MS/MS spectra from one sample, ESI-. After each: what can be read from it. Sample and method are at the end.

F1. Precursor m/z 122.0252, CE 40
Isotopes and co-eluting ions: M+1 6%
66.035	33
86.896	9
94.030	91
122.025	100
C6H4NO2-; most likely C6H5NO2 as [M-H]-. No structure assigned. Retention 10.2 min.
Fragment ions: 66.035 C4H4N- loss of C2O2 | 94.030 C5H4NO- loss of CO | 122.025 precursor
Ranked candidates for C6H5NO2 [M-H]-: 0.06 3-Hydroxyisonicotinaldehyde, O=Cc1ccncc1O | 0.04 2-methylpyridine-3,4-dione, CC1=NC=CC(=O)C1=O | 0.90 other

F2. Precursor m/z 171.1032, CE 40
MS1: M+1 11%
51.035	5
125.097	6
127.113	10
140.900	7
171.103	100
Ion formula C9H15O3-; adduct and structure open. Retention 9.6 min.
Fragment ions: 125.097 C8H13O- loss of CH2O2 | 127.113 C8H15O- loss of CO2 | 171.103 precursor

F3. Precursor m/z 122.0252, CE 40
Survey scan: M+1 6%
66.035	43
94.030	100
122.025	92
C6H4NO2-; most likely C6H5NO2 as [M-H]-. No structure assigned. Retention 9.9 min.
Fragment ions: 66.035 C4H4N- loss of C2O2 | 94.030 C5H4NO- loss of CO | 122.025 precursor
Ranked candidates for C6H5NO2 [M-H]-: 0.08 1H-pyrrole-2,5-dicarbaldehyde, O=Cc1ccc(C=O)[nH]1 | 0.05 1H-pyrrole-2,4-dicarbaldehyde, O=Cc1c[nH]c(C=O)c1 | 0.87 other

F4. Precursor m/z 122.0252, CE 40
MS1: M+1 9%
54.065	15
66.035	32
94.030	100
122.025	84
C6H4NO2-; most likely C6H5NO2 as [M-H]-. No structure assigned. Retention 11.3 min.
Fragment ions: 66.035 C4H4N- loss of C2O2 | 94.030 C5H4NO- loss of CO | 122.025 precursor
Ranked candidates for C6H5NO2 [M-H]-: 0.07 3-Hydroxyisonicotinaldehyde, O=Cc1ccncc1O | 0.04 4-oxo-1H-pyridine-2-carbaldehyde, O=Cc1cc(=O)cc[nH]1 | 0.89 other

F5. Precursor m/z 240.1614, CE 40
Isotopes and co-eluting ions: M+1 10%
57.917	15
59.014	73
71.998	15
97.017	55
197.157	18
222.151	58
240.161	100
Ion formula probably C13H22NO3-. Retention 11.5 min.
Fragment ions: 59.014 C2H3O2- | 97.017 C4H3NO2-• | 222.151 C13H20NO2- loss of H2O | 240.161 precursor

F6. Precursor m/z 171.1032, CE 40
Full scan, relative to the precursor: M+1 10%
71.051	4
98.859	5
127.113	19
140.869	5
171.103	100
Ion formula C9H15O3-; adduct and structure open. Retention 9.8 min.
Fragment ions: 71.051 C4H7O- | 127.113 C8H15O- loss of CO2 | 171.103 precursor

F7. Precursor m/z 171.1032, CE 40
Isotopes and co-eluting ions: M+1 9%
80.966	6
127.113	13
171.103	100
Ion formula C9H15O3-; adduct and structure open. Retention 10.3 min.
Fragment ions: 127.113 C8H15O- loss of CO2 | 171.103 precursor

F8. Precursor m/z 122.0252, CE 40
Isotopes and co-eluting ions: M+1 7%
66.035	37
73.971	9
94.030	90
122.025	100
C6H4NO2-; most likely C6H5NO2 as [M-H]-. No structure assigned. Retention 9.7 min.
Fragment ions: 66.035 C4H4N- loss of C2O2 | 94.030 C5H4NO- loss of CO | 122.025 precursor

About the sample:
Species: Mus musculus
Instrument: Thermo Q Exactive HF hybrid Orbitrap
Preparation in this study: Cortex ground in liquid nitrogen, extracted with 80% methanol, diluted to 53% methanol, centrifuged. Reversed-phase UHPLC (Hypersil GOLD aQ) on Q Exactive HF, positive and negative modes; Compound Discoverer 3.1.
Sample metadata: genotype: wild type; strain: C57 (wild-type control for Shank3b); material: anterior cingulate cortex; sample source: Anterior Cingulate Cortex; chromatography: Reversed phase; Thermo Hypersil GOLD aQ (100 x 2.1mm,1.9um)
Title: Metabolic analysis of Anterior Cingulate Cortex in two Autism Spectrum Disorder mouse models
